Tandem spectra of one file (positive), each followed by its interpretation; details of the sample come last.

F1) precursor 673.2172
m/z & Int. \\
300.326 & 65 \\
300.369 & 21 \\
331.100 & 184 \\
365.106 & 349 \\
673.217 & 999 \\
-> C24H42NaO20+; most likely C24H42O20 as [M+Na]+. No structure assigned. Estimated probability 0.96. It comes off at 14.1 min.
Fragment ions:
331.100 C12H20NaO9+
365.106 C12H22NaO11+
673.217 precursor

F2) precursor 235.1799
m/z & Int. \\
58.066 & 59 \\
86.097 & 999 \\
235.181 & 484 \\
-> C14H23N2O+; most likely C14H22N2O as [M+H]+. No structure assigned. Estimated probability 0.99. It comes off at 15.7 min.
Fragment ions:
58.066 C3H8N+ (loss of C11H15NO)
86.097 C5H12N+ (loss of C9H11NO)
235.181 precursor

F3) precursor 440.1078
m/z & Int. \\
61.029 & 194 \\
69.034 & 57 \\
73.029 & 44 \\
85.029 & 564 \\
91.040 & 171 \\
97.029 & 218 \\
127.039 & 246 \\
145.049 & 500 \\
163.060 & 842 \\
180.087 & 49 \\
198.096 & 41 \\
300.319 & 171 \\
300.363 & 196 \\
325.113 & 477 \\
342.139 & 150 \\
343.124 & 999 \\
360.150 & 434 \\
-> Composition C12H26NO14S+; not identified further. Estimated probability 0.98. It comes off at 14.4 min.
Fragment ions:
61.029 C2H5O2+
69.034 C4H5O+
73.029 C3H5O2+
85.029 C4H5O2+
91.040 C3H7O3+
97.029 C5H5O2+
127.039 C6H7O3+
145.049 C6H9O4+
163.060 C6H11O5+
180.087 C6H14NO5+
198.096 C6H16NO6+
342.139 C12H24NO10+ (loss of H2O4S)
343.124 C12H23O11+ (loss of H3NO3S)
360.150 C12H26NO11+ (loss of SO3)

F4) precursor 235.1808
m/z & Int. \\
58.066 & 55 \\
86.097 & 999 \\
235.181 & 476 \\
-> C14H23N2O+; most likely C14H22N2O as [M+H]+. No structure assigned. Estimated probability 0.93. It comes off at 12.7 min.
Fragment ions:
58.066 C3H8N+ (loss of C11H15NO)
86.097 C5H12N+ (loss of C9H11NO)
235.181 precursor

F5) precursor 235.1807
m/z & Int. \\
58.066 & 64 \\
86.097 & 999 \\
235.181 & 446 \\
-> C14H23N2O+; most likely C14H22N2O as [M+H]+. No structure assigned. Estimated probability 0.99. It comes off at 17.2 min.
Fragment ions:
58.066 C3H8N+ (loss of C11H15NO)
86.097 C5H12N+ (loss of C9H11NO)
235.181 precursor

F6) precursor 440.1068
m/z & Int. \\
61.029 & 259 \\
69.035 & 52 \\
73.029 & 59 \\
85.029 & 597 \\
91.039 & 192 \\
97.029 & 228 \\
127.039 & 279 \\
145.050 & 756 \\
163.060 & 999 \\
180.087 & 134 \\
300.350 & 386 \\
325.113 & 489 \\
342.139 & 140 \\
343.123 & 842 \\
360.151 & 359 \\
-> Composition C12H26NO14S+; not identified further. Estimated probability 0.98. It comes off at 14.4 min.
Fragment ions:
61.029 C2H5O2+
69.035 C4H5O+
73.029 C3H5O2+
85.029 C4H5O2+
91.039 C3H7O3+
97.029 C5H5O2+
127.039 C6H7O3+
145.050 C6H9O4+
163.060 C6H11O5+
180.087 C6H14NO5+
342.139 C12H24NO10+ (loss of H2O4S)
343.123 C12H23O11+ (loss of H3NO3S)
360.151 C12H26NO11+ (loss of SO3)

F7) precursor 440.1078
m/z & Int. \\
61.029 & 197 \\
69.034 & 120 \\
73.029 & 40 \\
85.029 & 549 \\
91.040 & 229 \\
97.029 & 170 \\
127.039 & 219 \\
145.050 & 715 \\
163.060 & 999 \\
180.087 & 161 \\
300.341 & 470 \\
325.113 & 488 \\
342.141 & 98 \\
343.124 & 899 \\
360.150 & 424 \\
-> Composition C12H26NO14S+; not identified further. Estimated probability 0.98. It comes off at 14.3 min.
Fragment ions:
61.029 C2H5O2+
69.034 C4H5O+
73.029 C3H5O2+
85.029 C4H5O2+
91.040 C3H7O3+
97.029 C5H5O2+
127.039 C6H7O3+
145.050 C6H9O4+
163.060 C6H11O5+
180.087 C6H14NO5+
342.141 C12H24NO10+ (loss of H2O4S)
343.124 C12H23O11+ (loss of H3NO3S)
360.150 C12H26NO11+ (loss of SO3)

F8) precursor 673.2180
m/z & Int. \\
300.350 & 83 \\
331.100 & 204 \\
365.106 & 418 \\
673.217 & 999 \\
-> Composition C24H42NaO20+; not identified further. Class: Organooxygen compounds. Estimated probability 0.93. It comes off at 14.0 min.
Fragment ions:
331.100 C12H20NaO9+
365.106 C12H22NaO11+
673.217 precursor
Ranked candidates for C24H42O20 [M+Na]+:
OCC1OC(OCC2OC(OC3C(OC4(CO)OC(CO)C(O)C4O)OC(CO)C(O)C3O)C(O)CC2O)C(O)C(O)C1O 0.12
CC1OC(OC2C(O)C(CO)OC(OCC3OC(O)C(O)C(O)C3O)C2O)C(O)C(O)C1OC1OC(CO)C(O)C(O)C1O 0.05
OCC1CC(O)C(O)C(OC2C(CO)OC(OC3C(CO)OC(OC4OC(CO)C(O)C(O)C4O)C(O)C3O)C(O)C2O)O1 0.04
none of these 0.79

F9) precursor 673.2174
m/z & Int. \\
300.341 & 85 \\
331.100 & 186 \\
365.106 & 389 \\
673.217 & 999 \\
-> Composition C24H42NaO20+; not identified further. Estimated probability 0.96. It comes off at 14.0 min.
Fragment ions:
331.100 C12H20NaO9+
365.106 C12H22NaO11+
673.217 precursor

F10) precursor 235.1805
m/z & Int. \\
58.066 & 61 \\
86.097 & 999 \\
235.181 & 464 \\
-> C14H23N2O+; most likely C14H22N2O as [M+H]+. No structure assigned. Estimated probability 0.99. It comes off at 15.6 min.
Fragment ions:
58.066 C3H8N+ (loss of C11H15NO)
86.097 C5H12N+ (loss of C9H11NO)
235.181 precursor

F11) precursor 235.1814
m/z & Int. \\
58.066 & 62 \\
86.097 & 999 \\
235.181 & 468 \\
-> C14H23N2O+; most likely C14H22N2O as [M+H]+. No structure assigned. Estimated probability 0.99. It comes off at 15.9 min.
Fragment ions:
58.066 C3H8N+ (loss of C11H15NO)
86.097 C5H12N+ (loss of C9H11NO)
235.181 precursor

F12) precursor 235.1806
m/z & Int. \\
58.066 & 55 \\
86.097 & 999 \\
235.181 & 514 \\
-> C14H23N2O+; most likely C14H22N2O as [M+H]+. No structure assigned. Estimated probability 0.99. It comes off at 18.5 min.
Fragment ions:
58.066 C3H8N+ (loss of C11H15NO)
86.097 C5H12N+ (loss of C9H11NO)
235.181 precursor

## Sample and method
Source: Homo sapiens
Instrument: Thermo Q Exactive HF hybrid Orbitrap
Material: feces
Time: infancy
Clinical group: peanut allergic
Sample: allergic infant: Allergic infant; chromatography: HILIC; SeQuant ZIC-pHILIC (150 x 2.1 mm,5um)
Study: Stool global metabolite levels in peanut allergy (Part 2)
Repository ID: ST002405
